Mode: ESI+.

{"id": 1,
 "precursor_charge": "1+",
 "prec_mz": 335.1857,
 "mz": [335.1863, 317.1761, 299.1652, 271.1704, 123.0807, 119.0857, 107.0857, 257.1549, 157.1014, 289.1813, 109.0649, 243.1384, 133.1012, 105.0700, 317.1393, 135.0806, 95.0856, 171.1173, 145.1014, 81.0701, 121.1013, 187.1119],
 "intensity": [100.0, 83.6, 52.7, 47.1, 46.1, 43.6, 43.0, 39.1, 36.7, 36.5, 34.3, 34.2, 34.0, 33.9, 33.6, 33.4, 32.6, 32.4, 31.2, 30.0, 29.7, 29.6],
 "annotation": ["precursor", "C19H25O4+ (loss of H2O)", "C19H23O3+ (loss of 2 H2O)", "C18H23O2+ (loss of CH2O2 + H2O)", "C8H11O+", "C9H11+", "C8H11+", "", "C12H13+", "", "C7H9O+", "C16H19O2+ (loss of C3H8O3)", "C10H13+", "C8H9+", "", "C9H11O+", "C7H11+", "C13H15+", "C11H13+", "C6H9+", "C9H13+", "C13H15O+"]}
Interpretation: Tentative composition C19H27O5+. RT 7.3 min.

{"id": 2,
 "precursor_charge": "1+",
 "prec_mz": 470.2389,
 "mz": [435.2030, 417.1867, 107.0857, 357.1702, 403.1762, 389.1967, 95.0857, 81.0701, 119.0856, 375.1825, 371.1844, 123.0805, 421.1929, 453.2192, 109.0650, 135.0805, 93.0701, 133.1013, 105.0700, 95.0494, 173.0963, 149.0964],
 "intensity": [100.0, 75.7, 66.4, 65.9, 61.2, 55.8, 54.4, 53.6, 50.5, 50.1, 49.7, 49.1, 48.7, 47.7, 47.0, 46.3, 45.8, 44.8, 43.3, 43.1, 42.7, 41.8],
 "annotation": ["C23H31O8+ (loss of H2O + NH3)", "", "C8H11+", "C21H25O5+", "C22H27O7+ (loss of CH9NO2)", "C22H29O6+ (loss of CH7NO3)", "C7H11+", "C6H9+", "C9H11+", "", "C22H27O5+ (loss of CH9NO4)", "C8H11O+", "", "", "C7H9O+", "C9H11O+", "C7H9+", "C10H13+", "C8H9+", "C6H7O+", "C12H13O+", "C10H13O+"]}
Interpretation: C23H36NO9+; most likely C23H32O9 as [M+NH4]+. No structure assigned. RT 7.4 min.

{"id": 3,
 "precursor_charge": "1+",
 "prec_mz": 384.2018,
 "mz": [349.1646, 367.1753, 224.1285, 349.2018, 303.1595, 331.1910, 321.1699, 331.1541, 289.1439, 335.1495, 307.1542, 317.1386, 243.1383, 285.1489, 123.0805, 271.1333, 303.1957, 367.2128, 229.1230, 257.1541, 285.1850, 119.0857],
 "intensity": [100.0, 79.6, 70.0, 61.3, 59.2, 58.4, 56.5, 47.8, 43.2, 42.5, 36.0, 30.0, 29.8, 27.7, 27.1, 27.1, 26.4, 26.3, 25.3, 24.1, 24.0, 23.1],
 "annotation": ["C19H25O6+ (loss of H2O + NH3)", "C19H27O7+ (loss of NH3)", "C12H18NO3+", "", "C18H23O4+ (loss of CH7NO3)", "", "C18H25O5+ (loss of CH5NO2)", "C19H23O5+ (loss of 2 H2O + NH3)", "C17H21O4+ (loss of C2H9NO3)", "C18H23O6+ (loss of CH7NO)", "C17H23O5+ (loss of C2H7NO2)", "C18H21O5+ (loss of CH9NO2)", "C16H19O2+", "C18H21O3+ (loss of CH9NO4)", "C8H11O+", "C17H19O3+", "", "", "", "C17H21O2+", "", "C9H11+"]}
Interpretation: Ion formula C19H30NO7+; adduct and structure open. RT 7.4 min.

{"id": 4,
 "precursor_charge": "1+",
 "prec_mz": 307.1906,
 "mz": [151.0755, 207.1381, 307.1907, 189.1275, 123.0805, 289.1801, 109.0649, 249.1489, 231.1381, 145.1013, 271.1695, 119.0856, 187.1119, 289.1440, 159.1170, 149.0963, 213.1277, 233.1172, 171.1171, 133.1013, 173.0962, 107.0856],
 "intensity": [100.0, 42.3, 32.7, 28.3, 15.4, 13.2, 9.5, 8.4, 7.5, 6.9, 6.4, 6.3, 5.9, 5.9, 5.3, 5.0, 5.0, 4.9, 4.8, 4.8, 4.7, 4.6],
 "annotation": ["C9H11O2+", "C13H19O2+", "precursor", "C13H17O+", "C8H11O+", "C18H25O3+ (loss of H2O)", "C7H9O+", "C15H21O3+ (loss of C3H6O)", "C15H19O2+ (loss of C3H8O2)", "C11H13+", "C18H23O2+ (loss of 2 H2O)", "C9H11+", "C13H15O+", "", "C12H15+", "C10H13O+", "C15H17O+ (loss of C3H10O3)", "C14H17O3+ (loss of C4H10O)", "C13H15+", "C10H13+", "C12H13O+", "C8H11+"]}
Interpretation: Ion formula C18H27O4+; adduct and structure open. RT 7.3 min.

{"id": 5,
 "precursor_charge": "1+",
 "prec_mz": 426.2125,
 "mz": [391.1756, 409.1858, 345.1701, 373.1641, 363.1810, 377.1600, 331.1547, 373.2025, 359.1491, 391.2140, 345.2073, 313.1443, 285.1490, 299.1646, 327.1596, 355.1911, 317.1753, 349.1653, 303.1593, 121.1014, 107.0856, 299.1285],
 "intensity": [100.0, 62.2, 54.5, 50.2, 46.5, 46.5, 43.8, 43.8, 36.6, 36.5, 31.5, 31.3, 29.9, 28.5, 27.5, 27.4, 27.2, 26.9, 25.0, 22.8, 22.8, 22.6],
 "annotation": ["C21H27O7+ (loss of H2O + NH3)", "C21H29O8+ (loss of NH3)", "C20H25O5+ (loss of CH7NO3)", "C21H25O6+ (loss of 2 H2O + NH3)", "C20H27O6+ (loss of CH5NO2)", "C20H25O7+ (loss of CH7NO)", "C19H23O5+ (loss of C2H9NO3)", "", "C20H23O6+ (loss of CH9NO2)", "", "", "C19H21O4+", "C18H21O3+", "C19H23O3+", "C20H23O4+ (loss of CH9NO4)", "", "C19H25O4+", "C19H25O6+ (loss of C2H7NO2)", "C18H23O4+", "C9H13+", "C8H11+", "C18H19O4+"]}
Interpretation: C21H32NO8+; most likely C21H28O8 as [M+NH4]+. No structure assigned. RT 7.3 min.

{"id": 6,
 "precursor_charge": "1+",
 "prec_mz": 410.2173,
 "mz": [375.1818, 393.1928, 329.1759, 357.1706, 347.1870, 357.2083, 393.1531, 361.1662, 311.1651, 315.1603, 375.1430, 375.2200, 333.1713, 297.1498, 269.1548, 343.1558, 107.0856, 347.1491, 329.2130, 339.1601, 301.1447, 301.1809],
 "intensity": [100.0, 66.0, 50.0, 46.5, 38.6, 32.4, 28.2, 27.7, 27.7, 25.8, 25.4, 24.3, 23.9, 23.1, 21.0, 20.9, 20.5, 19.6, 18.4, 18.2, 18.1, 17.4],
 "annotation": ["C21H27O6+ (loss of H2O + NH3)", "", "C20H25O4+ (loss of CH7NO3)", "C21H25O5+ (loss of 2 H2O + NH3)", "C20H27O5+ (loss of CH5NO2)", "", "", "C20H25O6+ (loss of CH7NO)", "C20H23O3+ (loss of CH9NO4)", "C19H23O4+ (loss of C2H9NO3)", "", "", "C19H25O5+ (loss of C2H7NO2)", "C19H21O3+", "C18H21O2+", "", "C8H11+", "C19H23O6+ (loss of C2H9NO)", "", "C21H23O4+ (loss of H9NO3)", "C18H21O4+", "C19H25O3+"]}
Interpretation: C21H32NO7+; most likely C21H28O7 as [M+NH4]+. No structure assigned. RT 7.3 min.

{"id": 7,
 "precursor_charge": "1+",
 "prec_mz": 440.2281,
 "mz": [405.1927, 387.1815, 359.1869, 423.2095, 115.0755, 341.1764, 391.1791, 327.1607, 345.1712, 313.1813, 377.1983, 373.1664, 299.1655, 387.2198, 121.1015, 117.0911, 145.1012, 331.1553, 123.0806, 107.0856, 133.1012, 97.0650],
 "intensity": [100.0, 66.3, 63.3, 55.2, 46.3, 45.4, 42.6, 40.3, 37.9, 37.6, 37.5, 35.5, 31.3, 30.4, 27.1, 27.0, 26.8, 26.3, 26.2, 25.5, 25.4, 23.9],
 "annotation": ["C22H29O7+ (loss of H2O + NH3)", "C22H27O6+ (loss of 2 H2O + NH3)", "C21H27O5+ (loss of CH7NO3)", "", "C6H11O2+", "C21H25O4+ (loss of CH9NO4)", "", "C20H23O4+", "C20H25O5+ (loss of C2H9NO3)", "C20H25O3+", "", "C21H25O6+ (loss of CH9NO2)", "C19H23O3+", "", "C9H13+", "C6H13O2+", "C11H13+", "C19H23O5+", "C8H11O+", "C8H11+", "C10H13+", "C6H9O+"]}
Interpretation: C22H34NO8+; most likely C22H30O8 as [M+NH4]+. No structure assigned. RT 7.3 min.

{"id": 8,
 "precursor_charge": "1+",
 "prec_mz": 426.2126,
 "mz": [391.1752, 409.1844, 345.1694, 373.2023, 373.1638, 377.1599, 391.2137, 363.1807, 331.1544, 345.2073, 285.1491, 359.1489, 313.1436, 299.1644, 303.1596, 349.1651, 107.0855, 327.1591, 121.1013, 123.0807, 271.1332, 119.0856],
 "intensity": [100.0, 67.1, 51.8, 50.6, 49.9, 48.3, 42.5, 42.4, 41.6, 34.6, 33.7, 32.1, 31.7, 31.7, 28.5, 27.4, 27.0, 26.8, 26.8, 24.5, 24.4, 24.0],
 "annotation": ["C21H27O7+ (loss of H2O + NH3)", "", "C20H25O5+ (loss of CH7NO3)", "", "C21H25O6+ (loss of 2 H2O + NH3)", "C20H25O7+ (loss of CH7NO)", "", "C20H27O6+ (loss of CH5NO2)", "C19H23O5+ (loss of C2H9NO3)", "", "C18H21O3+", "C20H23O6+ (loss of CH9NO2)", "C19H21O4+", "C19H23O3+", "C18H23O4+", "C19H25O6+ (loss of C2H7NO2)", "C8H11+", "C20H23O4+ (loss of CH9NO4)", "C9H13+", "C8H11O+", "", "C9H11+"]}
Interpretation: C21H32NO8+; most likely C21H28O8 as [M+NH4]+. No structure assigned. RT 7.5 min.

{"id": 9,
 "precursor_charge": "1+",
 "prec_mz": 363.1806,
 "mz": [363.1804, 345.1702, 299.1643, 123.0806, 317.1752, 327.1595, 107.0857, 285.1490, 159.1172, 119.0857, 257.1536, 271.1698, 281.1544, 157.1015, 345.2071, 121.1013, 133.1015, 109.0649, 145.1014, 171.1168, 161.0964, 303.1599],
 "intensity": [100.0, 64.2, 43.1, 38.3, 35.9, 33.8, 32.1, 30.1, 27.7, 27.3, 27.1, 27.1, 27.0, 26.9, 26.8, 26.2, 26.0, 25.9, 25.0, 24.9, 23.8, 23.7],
 "annotation": ["precursor", "C20H25O5+ (loss of H2O)", "C19H23O3+ (loss of CH2O2 + H2O)", "C8H11O+", "C19H25O4+ (loss of CH2O2)", "C20H23O4+ (loss of 2 H2O)", "C8H11+", "C18H21O3+ (loss of C2H6O3)", "C12H15+", "C9H11+", "C17H21O2+", "C18H23O2+ (loss of C2H4O4)", "C19H21O2+ (loss of CH6O4)", "C12H13+", "", "C9H13+", "C10H13+", "C7H9O+", "C11H13+", "C13H15+", "C11H13O+", "C18H23O4+ (loss of C2H4O2)"]}
Interpretation: Ion formula C20H27O6+; adduct and structure open. RT 7.3 min.

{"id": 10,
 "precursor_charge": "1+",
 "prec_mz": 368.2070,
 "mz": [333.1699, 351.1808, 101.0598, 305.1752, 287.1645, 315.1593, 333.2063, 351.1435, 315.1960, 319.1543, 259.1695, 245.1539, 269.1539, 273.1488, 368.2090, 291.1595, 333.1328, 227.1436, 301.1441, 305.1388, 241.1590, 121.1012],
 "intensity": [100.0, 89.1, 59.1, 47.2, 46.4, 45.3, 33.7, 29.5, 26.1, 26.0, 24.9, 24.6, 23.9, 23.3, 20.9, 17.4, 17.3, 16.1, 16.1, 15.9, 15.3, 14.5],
 "annotation": ["C19H25O5+ (loss of H2O + NH3)", "C19H27O6+ (loss of NH3)", "C5H9O2+", "C18H25O4+ (loss of CH5NO2)", "C18H23O3+ (loss of CH7NO3)", "C19H23O4+ (loss of 2 H2O + NH3)", "", "", "", "C18H23O5+ (loss of CH7NO)", "C17H23O2+", "C16H21O2+", "C18H21O2+ (loss of CH9NO4)", "C17H21O3+ (loss of C2H9NO3)", "precursor", "C17H23O4+ (loss of C2H7NO2)", "", "C16H19O+", "C18H21O4+ (loss of CH9NO2)", "C17H21O5+ (loss of C2H9NO)", "C17H21O+", "C9H13+"]}
Interpretation: C19H30NO6+; most likely C19H26O6 as [M+NH4]+. No structure assigned. RT 7.5 min.

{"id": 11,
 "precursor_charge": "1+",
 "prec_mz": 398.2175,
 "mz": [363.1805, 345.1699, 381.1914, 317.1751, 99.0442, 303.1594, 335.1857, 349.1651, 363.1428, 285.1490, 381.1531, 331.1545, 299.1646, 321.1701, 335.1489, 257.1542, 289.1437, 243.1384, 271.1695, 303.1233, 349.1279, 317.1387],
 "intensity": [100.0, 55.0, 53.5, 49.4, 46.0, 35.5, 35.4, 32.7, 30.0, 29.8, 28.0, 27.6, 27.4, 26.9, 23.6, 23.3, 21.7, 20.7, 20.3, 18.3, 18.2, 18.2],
 "annotation": ["C20H27O6+ (loss of H2O + NH3)", "C20H25O5+ (loss of 2 H2O + NH3)", "C20H29O7+ (loss of NH3)", "C19H25O4+ (loss of CH7NO3)", "C5H7O2+", "C18H23O4+ (loss of C2H9NO3)", "C19H27O5+ (loss of CH5NO2)", "C19H25O6+ (loss of CH7NO)", "", "C18H21O3+", "", "C19H23O5+ (loss of CH9NO2)", "C19H23O3+ (loss of CH9NO4)", "C18H25O5+ (loss of C2H7NO2)", "C18H23O6+ (loss of C2H9NO)", "C17H21O2+", "C17H21O4+", "", "C18H23O2+", "C17H19O5+ (loss of C3H13NO2)", "", "C18H21O5+ (loss of C2H11NO2)"]}
Interpretation: C20H32NO7+; most likely C20H28O7 as [M+NH4]+. No structure assigned. RT 7.3 min.

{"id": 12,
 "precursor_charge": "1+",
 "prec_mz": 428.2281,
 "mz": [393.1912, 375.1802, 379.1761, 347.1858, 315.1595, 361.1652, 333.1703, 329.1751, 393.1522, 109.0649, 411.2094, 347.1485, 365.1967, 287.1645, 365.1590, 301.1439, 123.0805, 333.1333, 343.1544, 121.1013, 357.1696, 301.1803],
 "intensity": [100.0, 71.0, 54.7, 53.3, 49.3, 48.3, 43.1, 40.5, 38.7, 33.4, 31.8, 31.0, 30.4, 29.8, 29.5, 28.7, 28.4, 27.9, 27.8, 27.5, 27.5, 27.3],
 "annotation": ["C21H29O7+ (loss of H2O + NH3)", "C21H27O6+ (loss of 2 H2O + NH3)", "C20H27O7+ (loss of CH7NO)", "C20H27O5+ (loss of CH7NO3)", "C19H23O4+", "C20H25O6+ (loss of CH9NO2)", "C19H25O5+ (loss of C2H9NO3)", "C20H25O4+ (loss of CH9NO4)", "", "C7H9O+", "", "C19H23O6+ (loss of C2H11NO2)", "C20H29O6+ (loss of CH5NO2)", "C18H23O3+", "C19H25O7+ (loss of C2H9NO)", "C18H21O4+", "C8H11O+", "C18H21O6+ (loss of C3H13NO2)", "C20H23O5+ (loss of CH11NO3)", "C9H13+", "C21H25O5+ (loss of H9NO3)", "C19H25O3+"]}
Interpretation: C21H34NO8+; most likely C21H30O8 as [M+NH4]+. No structure assigned. RT 7.3 min.

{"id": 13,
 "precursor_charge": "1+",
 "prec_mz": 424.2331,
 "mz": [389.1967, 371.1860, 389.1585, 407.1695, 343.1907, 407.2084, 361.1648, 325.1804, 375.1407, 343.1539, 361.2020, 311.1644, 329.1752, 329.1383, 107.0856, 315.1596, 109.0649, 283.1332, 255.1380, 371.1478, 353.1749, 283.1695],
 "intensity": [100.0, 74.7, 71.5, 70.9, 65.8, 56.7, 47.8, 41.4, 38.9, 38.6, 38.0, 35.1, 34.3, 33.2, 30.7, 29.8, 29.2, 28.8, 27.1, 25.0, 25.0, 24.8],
 "annotation": ["C22H29O6+ (loss of H2O + NH3)", "C22H27O5+ (loss of 2 H2O + NH3)", "", "", "C21H27O4+ (loss of CH7NO3)", "C22H31O7+ (loss of NH3)", "C20H25O6+ (loss of C2H9NO)", "C21H25O3+ (loss of CH9NO4)", "", "C20H23O5+ (loss of C2H11NO2)", "C21H29O5+ (loss of CH5NO2)", "C20H23O3+", "C20H25O4+ (loss of C2H9NO3)", "C19H21O5+ (loss of C3H13NO2)", "C8H11+", "C19H23O4+", "C7H9O+", "", "", "", "C22H25O4+ (loss of H9NO3)", "C19H23O2+"]}
Interpretation: C22H34NO7+; most likely C22H30O7 as [M+NH4]+. No structure assigned. RT 7.4 min.

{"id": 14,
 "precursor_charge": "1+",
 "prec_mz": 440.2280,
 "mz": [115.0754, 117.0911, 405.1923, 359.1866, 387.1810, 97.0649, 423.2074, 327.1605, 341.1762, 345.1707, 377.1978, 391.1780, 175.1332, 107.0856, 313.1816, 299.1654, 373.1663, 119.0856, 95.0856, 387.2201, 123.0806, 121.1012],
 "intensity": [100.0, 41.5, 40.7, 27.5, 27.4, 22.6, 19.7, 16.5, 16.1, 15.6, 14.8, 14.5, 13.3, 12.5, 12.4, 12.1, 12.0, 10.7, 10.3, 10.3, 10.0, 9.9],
 "annotation": ["C6H11O2+", "C6H13O2+", "C22H29O7+ (loss of H2O + NH3)", "C21H27O5+ (loss of CH7NO3)", "C22H27O6+ (loss of 2 H2O + NH3)", "C6H9O+", "", "C20H23O4+", "C21H25O4+ (loss of CH9NO4)", "C20H25O5+ (loss of C2H9NO3)", "", "", "C9H19O3+", "C8H11+", "", "C19H23O3+", "C21H25O6+ (loss of CH9NO2)", "C9H11+", "C7H11+", "", "C8H11O+", "C9H13+"]}
Interpretation: C22H34NO8+; most likely C22H30O8 as [M+NH4]+. No structure assigned. RT 7.4 min.

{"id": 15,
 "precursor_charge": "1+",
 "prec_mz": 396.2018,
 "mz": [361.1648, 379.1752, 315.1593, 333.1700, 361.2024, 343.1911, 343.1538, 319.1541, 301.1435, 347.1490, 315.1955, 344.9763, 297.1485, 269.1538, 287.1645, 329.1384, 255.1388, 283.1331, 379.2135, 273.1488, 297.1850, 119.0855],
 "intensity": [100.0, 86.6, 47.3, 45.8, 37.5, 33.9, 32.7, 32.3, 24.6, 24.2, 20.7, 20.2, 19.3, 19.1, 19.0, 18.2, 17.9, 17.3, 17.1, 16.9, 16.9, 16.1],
 "annotation": ["C20H25O6+ (loss of H2O + NH3)", "C20H27O7+ (loss of NH3)", "C19H23O4+ (loss of CH7NO3)", "C19H25O5+ (loss of CH5NO2)", "", "", "C20H23O5+ (loss of 2 H2O + NH3)", "C18H23O5+ (loss of C2H7NO2)", "C18H21O4+ (loss of C2H9NO3)", "C19H23O6+ (loss of CH7NO)", "", "", "C19H21O3+ (loss of CH9NO4)", "C18H21O2+", "C18H23O3+", "C19H21O5+ (loss of CH9NO2)", "C17H19O2+", "C18H19O3+", "", "C17H21O3+", "", "C9H11+"]}
Interpretation: C20H30NO7+; most likely C20H26O7 as [M+NH4]+. No structure assigned. RT 7.3 min.

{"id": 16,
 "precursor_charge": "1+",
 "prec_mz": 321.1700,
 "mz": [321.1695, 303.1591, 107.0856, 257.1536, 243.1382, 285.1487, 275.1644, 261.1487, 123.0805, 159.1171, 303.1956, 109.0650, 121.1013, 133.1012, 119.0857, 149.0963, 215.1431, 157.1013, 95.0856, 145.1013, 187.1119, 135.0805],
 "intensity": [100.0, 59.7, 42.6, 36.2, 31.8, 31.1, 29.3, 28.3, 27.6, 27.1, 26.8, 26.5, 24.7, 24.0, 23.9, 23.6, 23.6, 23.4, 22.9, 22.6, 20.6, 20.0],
 "annotation": ["precursor", "C18H23O4+ (loss of H2O)", "C8H11+", "C17H21O2+ (loss of CH2O2 + H2O)", "C16H19O2+ (loss of C2H6O3)", "C18H21O3+ (loss of 2 H2O)", "C17H23O3+ (loss of CH2O2)", "C16H21O3+ (loss of C2H4O2)", "C8H11O+", "C12H15+", "", "C7H9O+", "C9H13+", "C10H13+", "C9H11+", "C10H13O+", "C15H19O+", "C12H13+", "C7H11+", "C11H13+", "C13H15O+", "C9H11O+"]}
Interpretation: Ion formula C18H25O5+; adduct and structure open. RT 7.4 min.

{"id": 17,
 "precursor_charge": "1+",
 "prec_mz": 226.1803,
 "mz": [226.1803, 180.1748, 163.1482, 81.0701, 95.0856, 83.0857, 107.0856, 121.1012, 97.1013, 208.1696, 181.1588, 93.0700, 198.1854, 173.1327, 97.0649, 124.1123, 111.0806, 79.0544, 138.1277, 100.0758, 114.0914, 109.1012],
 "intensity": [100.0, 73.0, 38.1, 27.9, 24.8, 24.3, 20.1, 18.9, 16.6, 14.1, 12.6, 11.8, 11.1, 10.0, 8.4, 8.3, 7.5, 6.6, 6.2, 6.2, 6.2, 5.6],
 "annotation": ["precursor", "C12H22N+ (loss of CH2O2)", "C12H19+ (loss of CH5NO2)", "C6H9+", "C7H11+", "C6H11+", "C8H11+", "C9H13+", "C7H13+", "C13H22NO+ (loss of H2O)", "C12H21O+ (loss of CH3NO)", "C7H9+", "", "C13H17+ (loss of 2 H2O + NH3)", "C6H9O+", "C8H14N+", "C7H11O+", "C6H7+", "C9H16N+ (loss of C4H8O2)", "C5H10NO+", "C6H12NO+", "C8H13+"]}
Interpretation: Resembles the [M+H-H2O]+ spectrum of Brassylic acid (O=C(O)CCCCCCCCCCCC(=O)O, m/z 227.1642); the precursor differs by +HN -O. Ion formula C13H24NO2+. Reads as O replaced by NH (such as acid to amide). The formula is firmer than the structure. RT 7.4 min.

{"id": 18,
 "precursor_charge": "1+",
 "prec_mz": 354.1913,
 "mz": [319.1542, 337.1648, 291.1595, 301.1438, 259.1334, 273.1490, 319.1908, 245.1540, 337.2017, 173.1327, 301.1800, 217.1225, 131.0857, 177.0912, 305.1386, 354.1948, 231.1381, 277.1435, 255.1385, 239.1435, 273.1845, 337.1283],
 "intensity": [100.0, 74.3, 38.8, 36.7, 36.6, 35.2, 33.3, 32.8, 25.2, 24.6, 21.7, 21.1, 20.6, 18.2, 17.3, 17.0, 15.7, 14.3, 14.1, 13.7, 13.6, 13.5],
 "annotation": ["C18H23O5+ (loss of H2O + NH3)", "C18H25O6+ (loss of NH3)", "C17H23O4+ (loss of CH5NO2)", "C18H21O4+ (loss of 2 H2O + NH3)", "C16H19O3+ (loss of C2H9NO3)", "C17H21O3+ (loss of CH7NO3)", "", "C16H21O2+", "", "C13H17+", "", "C14H17O2+", "C10H11+", "C11H13O2+", "C17H21O5+ (loss of CH7NO)", "precursor", "C15H19O2+", "C16H21O4+ (loss of C2H7NO2)", "C17H19O2+ (loss of CH9NO4)", "C17H19O+", "", ""]}
Interpretation: C18H28NO6+; most likely C18H24O6 as [M+NH4]+. No structure assigned. RT 7.3 min.

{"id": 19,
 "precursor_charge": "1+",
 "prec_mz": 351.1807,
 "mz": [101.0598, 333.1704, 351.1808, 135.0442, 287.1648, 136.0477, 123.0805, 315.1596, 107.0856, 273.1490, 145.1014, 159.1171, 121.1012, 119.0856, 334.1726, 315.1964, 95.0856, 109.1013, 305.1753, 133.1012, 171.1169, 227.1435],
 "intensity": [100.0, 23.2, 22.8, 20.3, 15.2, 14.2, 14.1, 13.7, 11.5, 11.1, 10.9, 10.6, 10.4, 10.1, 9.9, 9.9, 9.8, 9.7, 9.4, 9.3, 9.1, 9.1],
 "annotation": ["C5H9O2+", "C19H25O5+ (loss of H2O)", "precursor", "C8H7O2+", "C18H23O3+ (loss of CH2O2 + H2O)", "", "C8H11O+", "C19H23O4+ (loss of 2 H2O)", "C8H11+", "C17H21O3+ (loss of C2H6O3)", "C11H13+", "C12H15+", "C9H13+", "C9H11+", "", "", "C7H11+", "C8H13+", "C18H25O4+ (loss of CH2O2)", "C10H13+", "C13H15+", "C16H19O+"]}
Interpretation: Ion formula C19H27O6+; adduct and structure open. RT 7.3 min.

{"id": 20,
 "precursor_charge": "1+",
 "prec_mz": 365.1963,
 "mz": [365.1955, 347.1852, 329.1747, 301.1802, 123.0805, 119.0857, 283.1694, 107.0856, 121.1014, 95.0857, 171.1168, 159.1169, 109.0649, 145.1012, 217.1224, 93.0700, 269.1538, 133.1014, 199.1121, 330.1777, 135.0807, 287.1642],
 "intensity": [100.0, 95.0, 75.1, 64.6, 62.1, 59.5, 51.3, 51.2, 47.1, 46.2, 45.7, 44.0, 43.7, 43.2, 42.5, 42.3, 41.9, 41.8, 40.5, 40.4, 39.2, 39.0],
 "annotation": ["precursor", "C20H27O5+ (loss of H2O)", "C20H25O4+ (loss of 2 H2O)", "C19H25O3+ (loss of CH2O2 + H2O)", "C8H11O+", "C9H11+", "C19H23O2+ (loss of CH6O4)", "C8H11+", "C9H13+", "C7H11+", "C13H15+", "C12H15+", "C7H9O+", "C11H13+", "C14H17O2+", "C7H9+", "C18H21O2+ (loss of C2H8O4)", "C10H13+", "C14H15O+", "", "C9H11O+", "C18H23O3+ (loss of C2H6O3)"]}
Interpretation: Ion formula C20H29O6+; adduct and structure open. RT 7.5 min.

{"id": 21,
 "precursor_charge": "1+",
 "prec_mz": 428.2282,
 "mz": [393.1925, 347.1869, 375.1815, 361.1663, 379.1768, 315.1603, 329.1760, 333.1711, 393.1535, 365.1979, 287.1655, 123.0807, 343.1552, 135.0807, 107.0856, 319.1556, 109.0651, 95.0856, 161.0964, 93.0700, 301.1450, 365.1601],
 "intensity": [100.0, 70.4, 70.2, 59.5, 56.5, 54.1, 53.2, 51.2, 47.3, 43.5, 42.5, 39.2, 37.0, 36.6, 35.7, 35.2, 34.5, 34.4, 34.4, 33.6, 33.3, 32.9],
 "annotation": ["C21H29O7+ (loss of H2O + NH3)", "C20H27O5+ (loss of CH7NO3)", "C21H27O6+ (loss of 2 H2O + NH3)", "C20H25O6+ (loss of CH9NO2)", "C20H27O7+ (loss of CH7NO)", "C19H23O4+", "C20H25O4+ (loss of CH9NO4)", "C19H25O5+ (loss of C2H9NO3)", "", "", "C18H23O3+", "C8H11O+", "C20H23O5+ (loss of CH11NO3)", "C9H11O+", "C8H11+", "C18H23O5+", "C7H9O+", "C7H11+", "C11H13O+", "C7H9+", "", "C19H25O7+ (loss of C2H9NO)"]}
Interpretation: C21H34NO8+; most likely C21H30O8 as [M+NH4]+. No structure assigned. RT 7.4 min.

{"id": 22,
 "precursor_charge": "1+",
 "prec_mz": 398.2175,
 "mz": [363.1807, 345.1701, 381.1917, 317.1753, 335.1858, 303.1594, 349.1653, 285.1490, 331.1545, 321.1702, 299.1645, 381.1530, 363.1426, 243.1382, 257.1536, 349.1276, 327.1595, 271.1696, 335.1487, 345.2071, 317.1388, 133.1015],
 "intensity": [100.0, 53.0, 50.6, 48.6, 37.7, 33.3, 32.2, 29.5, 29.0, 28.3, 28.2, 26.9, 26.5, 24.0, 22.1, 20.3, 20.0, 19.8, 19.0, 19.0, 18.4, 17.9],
 "annotation": ["C20H27O6+ (loss of H2O + NH3)", "C20H25O5+ (loss of 2 H2O + NH3)", "C20H29O7+ (loss of NH3)", "C19H25O4+ (loss of CH7NO3)", "C19H27O5+ (loss of CH5NO2)", "C18H23O4+ (loss of C2H9NO3)", "C19H25O6+ (loss of CH7NO)", "C18H21O3+", "C19H23O5+ (loss of CH9NO2)", "C18H25O5+ (loss of C2H7NO2)", "C19H23O3+ (loss of CH9NO4)", "", "", "", "C17H21O2+", "", "C20H23O4+ (loss of H9NO3)", "C18H23O2+", "C18H23O6+ (loss of C2H9NO)", "", "C18H21O5+ (loss of C2H11NO2)", "C10H13+"]}
Interpretation: C20H32NO7+; most likely C20H28O7 as [M+NH4]+. No structure assigned. RT 7.4 min.

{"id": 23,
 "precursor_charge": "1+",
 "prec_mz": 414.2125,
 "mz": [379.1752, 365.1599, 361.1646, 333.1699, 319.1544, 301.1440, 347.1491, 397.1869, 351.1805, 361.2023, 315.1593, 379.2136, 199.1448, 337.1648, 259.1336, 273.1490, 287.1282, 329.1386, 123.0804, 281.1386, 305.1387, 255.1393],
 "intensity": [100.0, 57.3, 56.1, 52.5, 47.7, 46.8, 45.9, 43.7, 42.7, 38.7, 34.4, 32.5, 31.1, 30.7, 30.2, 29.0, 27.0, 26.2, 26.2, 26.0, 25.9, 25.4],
 "annotation": ["C20H27O7+ (loss of H2O + NH3)", "C19H25O7+ (loss of CH7NO)", "C20H25O6+ (loss of 2 H2O + NH3)", "C19H25O5+ (loss of CH7NO3)", "C18H23O5+ (loss of C2H9NO3)", "C18H21O4+", "C19H23O6+ (loss of CH9NO2)", "C20H29O8+ (loss of NH3)", "C19H27O6+ (loss of CH5NO2)", "", "C19H23O4+ (loss of CH9NO4)", "", "", "C18H25O6+ (loss of C2H7NO2)", "", "C17H21O3+", "C17H19O4+", "C19H21O5+ (loss of CH11NO3)", "C8H11O+", "C15H21O5+", "C17H21O5+", ""]}
Interpretation: C20H32NO8+; most likely C20H28O8 as [M+NH4]+. No structure assigned. RT 7.4 min.

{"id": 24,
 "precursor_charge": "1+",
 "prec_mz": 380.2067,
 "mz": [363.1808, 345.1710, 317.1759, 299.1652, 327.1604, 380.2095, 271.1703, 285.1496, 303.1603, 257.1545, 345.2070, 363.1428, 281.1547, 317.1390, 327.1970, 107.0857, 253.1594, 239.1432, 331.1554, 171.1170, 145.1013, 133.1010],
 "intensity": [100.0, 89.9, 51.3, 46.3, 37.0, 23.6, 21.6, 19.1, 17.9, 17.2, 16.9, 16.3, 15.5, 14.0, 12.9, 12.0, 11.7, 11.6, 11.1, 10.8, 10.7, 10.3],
 "annotation": ["C20H27O6+ (loss of NH3)", "C20H25O5+ (loss of H2O + NH3)", "C19H25O4+ (loss of CH5NO2)", "C19H23O3+ (loss of CH7NO3)", "C20H23O4+ (loss of 2 H2O + NH3)", "precursor", "C18H23O2+", "C18H21O3+ (loss of C2H9NO3)", "C18H23O4+ (loss of C2H7NO2)", "C17H21O2+", "", "", "C19H21O2+ (loss of CH9NO4)", "C18H21O5+ (loss of C2H9NO)", "", "C8H11+", "C18H21O+", "C17H19O+", "C19H23O5+ (loss of CH7NO)", "C13H15+", "C11H13+", "C10H13+"]}
Interpretation: Ion formula C20H30NO6+; adduct and structure open. RT 7.4 min.

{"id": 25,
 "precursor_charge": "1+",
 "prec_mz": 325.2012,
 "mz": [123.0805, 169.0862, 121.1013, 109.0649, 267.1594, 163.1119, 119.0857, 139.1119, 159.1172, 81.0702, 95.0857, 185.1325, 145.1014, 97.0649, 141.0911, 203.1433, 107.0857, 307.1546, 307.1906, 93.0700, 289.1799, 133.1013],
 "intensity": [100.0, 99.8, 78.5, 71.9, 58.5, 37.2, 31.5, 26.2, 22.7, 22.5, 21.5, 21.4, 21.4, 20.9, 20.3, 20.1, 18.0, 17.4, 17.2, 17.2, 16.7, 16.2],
 "annotation": ["C8H11O+", "C9H13O3+", "C9H13+", "C7H9O+", "C15H23O4+ (loss of C3H6O)", "C11H15O+", "C9H11+", "C9H15O+", "C12H15+", "C6H9+", "C7H11+", "", "C11H13+", "C6H9O+", "C8H13O2+", "C14H19O+", "C8H11+", "", "C18H27O4+ (loss of H2O)", "C7H9+", "C18H25O3+ (loss of 2 H2O)", "C10H13+"]}
Interpretation: Ion formula C18H29O5+; adduct and structure open. RT 7.4 min.

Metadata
Source given for the study: environmental samples
MS platform: Q Exactive
Study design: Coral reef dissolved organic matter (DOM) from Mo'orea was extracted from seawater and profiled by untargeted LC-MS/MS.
Material: seawater DOM (PPL extract)
Method: Q Exactive LC-MS/MS, PPL extract
Setting: coral reef, Mo'orea
Project: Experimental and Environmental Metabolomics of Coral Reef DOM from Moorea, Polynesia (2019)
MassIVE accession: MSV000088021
